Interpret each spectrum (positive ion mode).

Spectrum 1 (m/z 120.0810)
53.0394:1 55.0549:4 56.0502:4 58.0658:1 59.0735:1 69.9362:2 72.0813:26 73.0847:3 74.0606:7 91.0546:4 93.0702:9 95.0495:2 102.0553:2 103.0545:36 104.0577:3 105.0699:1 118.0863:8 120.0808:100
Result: Ion formula C8H10N+; adduct and structure open. tR 28 s.
Annotated peaks: m/z 55.0549 C4H7+ (C4H3N lost); m/z 56.0502 C3H6N+ (C5H4 lost); m/z 91.0546 C7H7+ (CH3N lost); m/z 93.0702 C7H9+ (HCN lost); m/z 103.0545 C8H7+ (NH3 lost); m/z 120.0808 C8H10N+ (precursor)

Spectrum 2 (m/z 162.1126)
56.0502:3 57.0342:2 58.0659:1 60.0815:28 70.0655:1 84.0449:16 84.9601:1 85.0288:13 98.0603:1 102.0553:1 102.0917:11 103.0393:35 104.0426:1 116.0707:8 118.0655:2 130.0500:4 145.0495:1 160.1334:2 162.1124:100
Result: Ion formula C7H16NO3+; adduct and structure open. tR 27 s.
Annotated peaks: m/z 56.0502 C3H6N+; m/z 57.0342 C3H5O+; m/z 60.0815 C3H10N+; m/z 84.0449 C4H6NO+ (C3H10O2 lost); m/z 85.0288 C4H5O2+ (C3H11NO lost); m/z 102.0917 C5H12NO+ (C2H4O2 lost); m/z 103.0393 C4H7O3+ (C3H9N lost); m/z 116.0707 C5H10NO2+ (C2H6O lost); m/z 162.1124 C7H16NO3+ (precursor)

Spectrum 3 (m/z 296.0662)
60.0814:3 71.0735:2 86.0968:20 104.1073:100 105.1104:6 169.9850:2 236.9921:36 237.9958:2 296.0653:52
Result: [M+K]+ of C8H20NO6P: Glycero-3-phosphocholine, C[N+](C)(C)CCOP(=O)([O-])OCC(O)CO. tR 15 s.
Chance of each structure for C8H20NO6P [M+K]+: Glycero-3-phosphocholine, C[N+](C)(C)CCOP(=O)([O-])OCC(O)CO (0.95); other (0.05)
Annotated peaks: m/z 86.0968 C5H12N+; m/z 104.1073 C5H14NO+ choline; m/z 236.9921 C5H11KO6P+ from *CCOP(=O)([O-])OCC(O)CO; m/z 296.0653 C8H20KNO6P+ (precursor)

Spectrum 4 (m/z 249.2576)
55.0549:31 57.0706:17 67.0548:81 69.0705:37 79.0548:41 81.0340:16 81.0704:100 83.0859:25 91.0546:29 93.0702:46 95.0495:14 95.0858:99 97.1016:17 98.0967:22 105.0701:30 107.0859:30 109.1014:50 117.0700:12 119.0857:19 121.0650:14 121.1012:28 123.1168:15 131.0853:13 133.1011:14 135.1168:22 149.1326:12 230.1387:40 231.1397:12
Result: Ion formula C18H33+; adduct and structure open. tR 9 s.
Annotated peaks: m/z 55.0549 C4H7+; m/z 57.0706 C4H9+; m/z 67.0548 C5H7+; m/z 69.0705 C5H9+; m/z 79.0548 C6H7+; m/z 81.0704 C6H9+; m/z 83.0859 C6H11+; m/z 93.0702 C7H9+; m/z 95.0858 C7H11+; m/z 97.1016 C7H13+; m/z 107.0859 C8H11+; m/z 109.1014 C8H13+; m/z 121.1012 C9H13+; m/z 123.1168 C9H15+; m/z 135.1168 C10H15+; m/z 149.1326 C11H17+

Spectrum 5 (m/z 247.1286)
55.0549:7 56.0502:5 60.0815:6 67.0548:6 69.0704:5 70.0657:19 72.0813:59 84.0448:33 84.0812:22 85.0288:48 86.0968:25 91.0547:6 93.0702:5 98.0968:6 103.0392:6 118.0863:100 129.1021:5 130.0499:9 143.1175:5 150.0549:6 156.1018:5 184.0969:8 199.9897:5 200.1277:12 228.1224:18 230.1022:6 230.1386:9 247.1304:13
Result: C10H19N2O5+; most likely C10H18N2O5 as [M+H]+. No structure assigned. Likely class: Carboxylic acids and derivatives. tR 34 s.
Chance of each structure for C10H18N2O5 [M+H]+: gamma-glutamylvaline, CC(C)C(NC(=O)CCC(N)C(=O)O)C(=O)O (0.36); H-glu-val-oh, CC(C)C(NC(=O)C(N)CCC(=O)O)C(=O)O (0.05); 2-amino-5-[[(1S)-1-carboxybutyl]amino]-5-oxopentanoic acid, CCCC(NC(=O)CCC(N)C(=O)O)C(=O)O (0.05); other (0.54)
Annotated peaks: m/z 55.0549 C4H7+; m/z 56.0502 C3H6N+; m/z 60.0815 C3H10N+; m/z 67.0548 C5H7+; m/z 69.0704 C5H9+; m/z 70.0657 C4H8N+; m/z 72.0813 C4H10N+; m/z 84.0448 C4H6NO+; m/z 84.0812 C5H10N+; m/z 85.0288 C4H5O2+; m/z 86.0968 C5H12N+; m/z 91.0547 C7H7+; m/z 93.0702 C7H9+; m/z 98.0968 C6H12N+; m/z 103.0392 C4H7O3+; m/z 118.0863 C5H12NO2+; m/z 129.1021 C6H13N2O+; m/z 130.0499 C5H8NO3+; m/z 143.1175 C7H15N2O+; m/z 150.0549 C8H8NO2+ (C2H11NO3 lost); m/z 156.1018 C8H14NO2+ (C2H5NO3 lost); m/z 184.0969 C9H14NO3+ (CH5NO2 lost); m/z 230.1022 C10H16NO5+ (NH3 lost); m/z 247.1304 C10H19N2O5+ (precursor)

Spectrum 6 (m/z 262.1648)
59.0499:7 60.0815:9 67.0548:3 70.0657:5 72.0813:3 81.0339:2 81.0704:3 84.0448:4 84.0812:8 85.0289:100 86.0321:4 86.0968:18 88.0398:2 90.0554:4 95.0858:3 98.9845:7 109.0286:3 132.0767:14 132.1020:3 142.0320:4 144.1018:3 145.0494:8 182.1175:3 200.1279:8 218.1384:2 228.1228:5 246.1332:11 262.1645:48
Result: CAR 5:0;O, C12H23NO5, [M+H]+; acylcarnitine by its class-specific fragments. The places of the oxygens and of any double bond are not determined. tR 27 s.
Annotated peaks: m/z 59.0499 C3H7O+; m/z 60.0815 C3H10N+; m/z 70.0657 C4H8N+; m/z 84.0812 C5H10N+; m/z 85.0289 C4H5O2+; m/z 86.0968 C5H12N+; m/z 90.0554 C3H8NO2+; m/z 145.0494 C6H9O4+; m/z 200.1279 C10H18NO3+ (C2H6O2 lost); m/z 228.1228 C11H18NO4+ (CH6O lost); m/z 246.1332 C11H20NO5+ (CH4 lost); m/z 262.1645 C12H24NO5+ (precursor)

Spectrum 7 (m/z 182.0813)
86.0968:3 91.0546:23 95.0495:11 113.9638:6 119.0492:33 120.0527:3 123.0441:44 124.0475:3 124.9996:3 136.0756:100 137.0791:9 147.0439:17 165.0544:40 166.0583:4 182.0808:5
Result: Neutral formula C9H11NO3 ([M+H]+); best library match Tyrosine, SMILES NC(Cc1ccc(O)cc1)C(=O)O. Stereochemistry is not determined. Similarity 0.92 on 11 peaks. tR 30 s.
Annotated peaks: m/z 91.0546 C7H7+ (C2H5NO3 lost); m/z 95.0495 C6H7O+ (C3H5NO2 lost); m/z 119.0492 C8H7O+ (CH5NO2 lost); m/z 123.0441 C7H7O2+ (C2H5NO lost); m/z 136.0756 C8H10NO+ (CH2O2 lost); m/z 147.0439 C9H7O2+ (H2O + NH3 lost); m/z 165.0544 C9H9O3+ (NH3 lost); m/z 182.0808 C9H12NO3+ (precursor)

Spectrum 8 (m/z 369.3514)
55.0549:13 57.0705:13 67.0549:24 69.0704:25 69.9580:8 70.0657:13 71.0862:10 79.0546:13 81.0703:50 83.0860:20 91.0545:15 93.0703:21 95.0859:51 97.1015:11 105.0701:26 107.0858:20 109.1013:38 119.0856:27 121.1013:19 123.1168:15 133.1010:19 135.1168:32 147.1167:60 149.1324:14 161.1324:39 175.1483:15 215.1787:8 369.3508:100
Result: Level 4: C27H45+. tR 34 s.
Annotated peaks: m/z 55.0549 C4H7+; m/z 57.0705 C4H9+; m/z 67.0549 C5H7+; m/z 69.0704 C5H9+; m/z 71.0862 C5H11+; m/z 79.0546 C6H7+; m/z 81.0703 C6H9+; m/z 83.0860 C6H11+; m/z 91.0545 C7H7+; m/z 93.0703 C7H9+; m/z 95.0859 C7H11+; m/z 97.1015 C7H13+; m/z 105.0701 C8H9+; m/z 107.0858 C8H11+; m/z 109.1013 C8H13+; m/z 119.0856 C9H11+; m/z 121.1013 C9H13+; m/z 123.1168 C9H15+; m/z 133.1010 C10H13+; m/z 135.1168 C10H15+; m/z 147.1167 C11H15+; m/z 149.1324 C11H17+; m/z 161.1324 C12H17+; m/z 175.1483 C13H19+; m/z 369.3508 C27H45+ (precursor)

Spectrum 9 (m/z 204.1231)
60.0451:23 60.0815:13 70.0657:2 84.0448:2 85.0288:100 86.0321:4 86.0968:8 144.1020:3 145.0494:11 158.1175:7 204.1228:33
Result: Level 3: C9H18NO4 | [M]+ | Acetylcarnitine or isomer | C[N+](C)(C)CC(CC(=O)O)OC(C)=O. Belongs to Fatty Acyls. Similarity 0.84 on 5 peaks. tR 32 s.
Annotated peaks: m/z 60.0815 C3H10N+; m/z 85.0288 C4H5O2+; m/z 144.1020 C7H14NO2+ (C2H4O2 lost); m/z 145.0494 C6H9O4+ (C3H9N lost); m/z 204.1228 C9H18NO4+ (precursor)

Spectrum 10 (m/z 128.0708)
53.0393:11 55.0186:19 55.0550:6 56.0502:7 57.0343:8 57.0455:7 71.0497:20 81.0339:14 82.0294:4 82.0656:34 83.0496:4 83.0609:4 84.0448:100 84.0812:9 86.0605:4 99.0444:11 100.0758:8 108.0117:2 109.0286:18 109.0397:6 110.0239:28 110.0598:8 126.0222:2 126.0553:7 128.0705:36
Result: Ion formula C6H10NO2+; adduct and structure open. tR 39 s.
Annotated peaks: m/z 53.0393 C4H5+ (C2H5NO2 lost); m/z 55.0186 C3H3O+ (C3H7NO lost); m/z 55.0550 C4H7+ (C2H3NO2 lost); m/z 56.0502 C3H6N+ (C3H4O2 lost); m/z 57.0343 C3H5O+ (C3H5NO lost); m/z 71.0497 C4H7O+ (C2H3NO lost); m/z 81.0339 C5H5O+ (CH5NO lost); m/z 82.0656 C5H8N+ (CH2O2 lost); m/z 83.0496 C5H7O+ (CH3NO lost); m/z 84.0448 C4H6NO+ (C2H4O lost); m/z 84.0812 C5H10N+ (CO2 lost); m/z 99.0444 C5H7O2+ (CH3N lost); m/z 100.0758 C5H10NO+ (CO lost); m/z 110.0598 C6H8NO+ (H2O lost); m/z 128.0705 C6H10NO2+ (precursor)

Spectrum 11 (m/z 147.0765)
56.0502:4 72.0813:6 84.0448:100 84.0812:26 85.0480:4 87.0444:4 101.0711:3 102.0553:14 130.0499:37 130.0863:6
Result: Putatively Glutamine (C5H10N2O3, [M+H]+): C(=O)(O)C(N)CCC(=N)O. Class: Organic acids and derivatives > Carboxylic acids and derivatives. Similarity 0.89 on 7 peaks. tR 21 s.
Annotated peaks: m/z 56.0502 C3H6N+ (C2H5NO3 lost); m/z 84.0448 C4H6NO+ (CH5NO2 lost); m/z 101.0711 C4H9N2O+ (CH2O2 lost); m/z 102.0553 C4H8NO2+ (CH3NO lost); m/z 130.0499 C5H8NO3+ (NH3 lost)

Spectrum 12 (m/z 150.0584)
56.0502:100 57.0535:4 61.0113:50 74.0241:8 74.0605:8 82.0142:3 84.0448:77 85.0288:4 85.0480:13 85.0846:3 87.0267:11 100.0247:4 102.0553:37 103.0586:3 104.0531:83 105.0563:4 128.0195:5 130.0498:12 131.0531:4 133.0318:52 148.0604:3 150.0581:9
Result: Level 2: Methionine | C5H11NO2S | [M+H]+ | CSCCC(N)C(=O)O Isomers are not excluded. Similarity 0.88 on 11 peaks. tR 21 s.
Annotated peaks: m/z 56.0502 C3H6N+ (C2H6O2S lost); m/z 61.0113 C2H5S+ (C3H7NO2 lost); m/z 74.0241 C2H4NO2+ (C3H8S lost); m/z 74.0605 C3H8NO+ (C2H4OS lost); m/z 84.0448 C4H6NO+ (CH6OS lost); m/z 85.0288 C4H5O2+ (CH7NS lost); m/z 87.0267 C4H7S+ (CH5NO2 lost); m/z 102.0553 C4H8NO2+ (CH4S lost); m/z 104.0531 C4H10NS+ (CH2O2 lost); m/z 133.0318 C5H9O2S+ (NH3 lost); m/z 150.0581 C5H12NO2S+ (precursor)

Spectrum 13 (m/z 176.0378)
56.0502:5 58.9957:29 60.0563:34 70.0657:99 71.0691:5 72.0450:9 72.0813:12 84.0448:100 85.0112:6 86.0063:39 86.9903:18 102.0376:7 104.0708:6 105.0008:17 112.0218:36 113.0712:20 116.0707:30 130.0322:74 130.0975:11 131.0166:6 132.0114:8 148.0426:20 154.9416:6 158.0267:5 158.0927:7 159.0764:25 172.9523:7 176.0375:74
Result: Ion formula C6H10NO3S+; adduct and structure open. Likely class: Carboxylic acids and derivatives. tR 27 s.
Annotated peaks: m/z 56.0502 C3H6N+; m/z 58.9957 C2H3S+; m/z 70.0657 C4H8N+; m/z 72.0450 C3H6NO+; m/z 72.0813 C4H10N+; m/z 84.0448 C4H6NO+ (C2H4O2S lost); m/z 85.0112 C4H5S+ (C2H5NO3 lost); m/z 86.0063 C3H4NS+ (C3H6O3 lost); m/z 86.9903 C3H3OS+ (C3H7NO2 lost); m/z 102.0376 C4H8NS+ (C2H2O3 lost); m/z 104.0708 C4H10NO2+ (C2OS lost); m/z 105.0008 C3H5O2S+ (C3H5NO lost); m/z 112.0218 C5H6NS+ (CH2O2 + H2O lost); m/z 116.0707 C5H10NO2+ (COS lost); m/z 130.0322 C5H8NOS+ (CH2O2 lost); m/z 131.0166 C5H7O2S+ (CH3NO lost); m/z 132.0114 C4H6NO2S+ (C2H4O lost); m/z 148.0426 C5H10NO2S+ (CO lost); m/z 158.0267 C6H8NO2S+ (H2O lost); m/z 176.0375 C6H10NO3S+ (precursor)

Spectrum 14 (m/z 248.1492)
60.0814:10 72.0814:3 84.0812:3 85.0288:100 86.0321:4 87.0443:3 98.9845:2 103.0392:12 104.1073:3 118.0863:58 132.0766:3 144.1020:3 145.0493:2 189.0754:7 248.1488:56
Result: acylcarnitine; CAR 4:0;O; C11H21NO5; [M+H]+. tR 23 s.
Annotated peaks: m/z 60.0814 C3H10N+; m/z 85.0288 C4H5O2+; m/z 103.0392 C4H7O3+; m/z 118.0863 C5H12NO2+; m/z 189.0754 C8H13O5+ (C3H9N lost); m/z 248.1488 C11H22NO5+ (precursor)

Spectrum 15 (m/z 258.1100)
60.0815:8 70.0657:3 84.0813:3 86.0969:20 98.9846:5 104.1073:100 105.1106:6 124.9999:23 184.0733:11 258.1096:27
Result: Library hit: Glycero-3-phosphocholine; C8H20NO6P; [M+H]+; C[N+](C)(C)CCOP(=O)([O-])OCC(O)CO. A positional isomer or stereoisomer could give the same spectrum. Belongs to Lipids and lipid-like molecules > Glycerophospholipids. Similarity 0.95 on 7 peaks. tR 37 s.
Annotated peaks: m/z 60.0815 C3H10N+; m/z 86.0969 C5H12N+; m/z 98.9846 H4O4P+; m/z 104.1073 C5H14NO+; m/z 124.9999 C2H6O4P+; m/z 184.0733 C5H15NO4P+ (C3H6O2 lost); m/z 258.1096 C8H21NO6P+ (precursor)

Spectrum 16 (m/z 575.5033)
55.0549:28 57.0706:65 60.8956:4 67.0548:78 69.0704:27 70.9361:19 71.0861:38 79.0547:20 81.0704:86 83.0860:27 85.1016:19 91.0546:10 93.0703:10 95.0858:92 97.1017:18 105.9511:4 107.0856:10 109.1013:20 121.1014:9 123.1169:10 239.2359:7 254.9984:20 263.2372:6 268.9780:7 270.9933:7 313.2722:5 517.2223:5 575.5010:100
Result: C37H67O4+; most likely C37H68O5 as [M+H-H2O]+. No structure assigned. Likely class: Glycerolipids. tR 9 s.
Annotated peaks: m/z 55.0549 C4H7+; m/z 57.0706 C4H9+; m/z 67.0548 C5H7+; m/z 69.0704 C5H9+; m/z 71.0861 C5H11+; m/z 79.0547 C6H7+; m/z 81.0704 C6H9+; m/z 83.0860 C6H11+; m/z 85.1016 C6H13+; m/z 91.0546 C7H7+; m/z 93.0703 C7H9+; m/z 95.0858 C7H11+; m/z 97.1017 C7H13+; m/z 107.0856 C8H11+; m/z 109.1013 C8H13+; m/z 121.1014 C9H13+; m/z 123.1169 C9H15+; m/z 263.2372 C18H31O+; m/z 575.5010 C37H67O4+ (precursor)

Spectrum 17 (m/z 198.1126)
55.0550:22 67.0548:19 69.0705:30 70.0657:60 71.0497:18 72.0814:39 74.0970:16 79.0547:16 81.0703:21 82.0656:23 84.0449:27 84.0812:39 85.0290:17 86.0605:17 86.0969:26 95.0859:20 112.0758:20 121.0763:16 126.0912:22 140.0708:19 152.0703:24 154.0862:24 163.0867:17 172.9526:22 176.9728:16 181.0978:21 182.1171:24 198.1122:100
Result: Tentative composition C10H16NO3+. tR 30 s.
Annotated peaks: m/z 55.0550 C4H7+; m/z 67.0548 C5H7+; m/z 69.0705 C5H9+; m/z 70.0657 C4H8N+; m/z 71.0497 C4H7O+; m/z 72.0814 C4H10N+; m/z 74.0970 C4H12N+; m/z 79.0547 C6H7+; m/z 81.0703 C6H9+; m/z 82.0656 C5H8N+; m/z 84.0449 C4H6NO+; m/z 84.0812 C5H10N+; m/z 85.0290 C4H5O2+; m/z 86.0605 C4H8NO+; m/z 86.0969 C5H12N+; m/z 95.0859 C7H11+; m/z 112.0758 C6H10NO+ (C4H6O2 lost); m/z 126.0912 C7H12NO+ (C3H4O2 lost); m/z 140.0708 C7H10NO2+ (C3H6O lost); m/z 152.0703 C8H10NO2+ (C2H6O lost); m/z 154.0862 C8H12NO2+ (C2H4O lost); m/z 198.1122 C10H16NO3+ (precursor)

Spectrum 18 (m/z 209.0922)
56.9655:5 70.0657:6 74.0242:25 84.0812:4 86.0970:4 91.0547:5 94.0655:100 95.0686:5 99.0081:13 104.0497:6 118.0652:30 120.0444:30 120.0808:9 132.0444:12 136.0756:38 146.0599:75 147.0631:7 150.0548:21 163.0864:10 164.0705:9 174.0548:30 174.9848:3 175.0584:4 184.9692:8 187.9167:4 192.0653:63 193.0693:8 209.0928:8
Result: [M+H]+ of Kynurenine (C10H12N2O3); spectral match. Nc1ccccc1C(=O)CC(N)C(=O)O. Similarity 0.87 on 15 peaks. tR 38 s.
Annotated peaks: m/z 74.0242 C2H4NO2+; m/z 94.0655 C6H8N+ from *c1ccccc1N; m/z 99.0081 C4H3O3+; m/z 104.0497 C7H6N+; m/z 118.0652 C8H8N+ (C2H5NO3 lost); m/z 120.0444 C7H6NO+ from *C(=O)c1ccccc1N; m/z 132.0444 C8H6NO+ (C2H7NO2 lost); m/z 136.0756 C8H10NO+ from *CC(=O)c1ccccc1N; m/z 146.0599 C9H8NO+ (CH5NO2 lost); m/z 150.0548 C8H8NO2+ (C2H5NO lost); m/z 163.0864 C9H11N2O+ (CH2O2 lost); m/z 164.0705 C9H10NO2+ (CH3NO lost); m/z 174.0548 C10H8NO2+ (H2O + NH3 lost); m/z 192.0653 C10H10NO3+ (NH3 lost); m/z 209.0928 C10H13N2O3+ (precursor)

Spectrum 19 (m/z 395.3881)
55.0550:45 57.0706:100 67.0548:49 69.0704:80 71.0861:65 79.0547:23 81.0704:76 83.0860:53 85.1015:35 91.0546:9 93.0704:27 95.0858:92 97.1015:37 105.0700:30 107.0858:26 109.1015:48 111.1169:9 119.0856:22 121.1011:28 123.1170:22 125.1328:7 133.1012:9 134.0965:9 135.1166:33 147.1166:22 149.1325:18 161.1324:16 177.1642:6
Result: Ion formula C26H51O2+; adduct and structure open. tR 10 s.
Annotated peaks: m/z 55.0550 C4H7+; m/z 57.0706 C4H9+; m/z 67.0548 C5H7+; m/z 69.0704 C5H9+; m/z 71.0861 C5H11+; m/z 79.0547 C6H7+; m/z 81.0704 C6H9+; m/z 83.0860 C6H11+; m/z 85.1015 C6H13+; m/z 91.0546 C7H7+; m/z 93.0704 C7H9+; m/z 95.0858 C7H11+; m/z 97.1015 C7H13+; m/z 105.0700 C8H9+; m/z 107.0858 C8H11+; m/z 109.1015 C8H13+; m/z 111.1169 C8H15+; m/z 119.0856 C9H11+; m/z 121.1011 C9H13+; m/z 123.1170 C9H15+; m/z 125.1328 C9H17+; m/z 133.1012 C10H13+; m/z 135.1166 C10H15+; m/z 147.1166 C11H15+; m/z 149.1325 C11H17+; m/z 161.1324 C12H17+; m/z 177.1642 C13H21+

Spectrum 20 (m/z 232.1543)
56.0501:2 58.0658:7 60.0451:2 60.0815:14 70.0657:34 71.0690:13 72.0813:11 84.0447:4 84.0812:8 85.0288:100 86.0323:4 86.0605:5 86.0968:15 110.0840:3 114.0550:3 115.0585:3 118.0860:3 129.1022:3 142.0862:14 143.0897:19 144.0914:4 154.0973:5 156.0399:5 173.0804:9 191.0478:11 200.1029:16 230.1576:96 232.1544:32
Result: Fragments are those of a acylcarnitine. Mass fits CAR 4:0, C11H21NO4, as [M+H]+. The spectrum gives chain length, not branching or attachment site. tR 30 s.
Annotated peaks: m/z 58.0658 C3H8N+; m/z 60.0815 C3H10N+; m/z 70.0657 C4H8N+; m/z 72.0813 C4H10N+; m/z 84.0447 C4H6NO+; m/z 84.0812 C5H10N+; m/z 85.0288 C4H5O2+; m/z 86.0605 C4H8NO+; m/z 86.0968 C5H12N+; m/z 142.0862 C7H12NO2+ (C4H10O2 lost); m/z 173.0804 C8H13O4+ (C3H9N lost); m/z 232.1544 C11H22NO4+ (precursor)

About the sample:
Sample origin: Mus musculus
Mass spectrometer: Q Exactive Plus
Health: acute Chagas disease
Strain: C3H/HeJ
Material: oesophagus
Method: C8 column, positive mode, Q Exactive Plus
Treatment: infected, carnitine
Time: 17 days after infection
Dataset: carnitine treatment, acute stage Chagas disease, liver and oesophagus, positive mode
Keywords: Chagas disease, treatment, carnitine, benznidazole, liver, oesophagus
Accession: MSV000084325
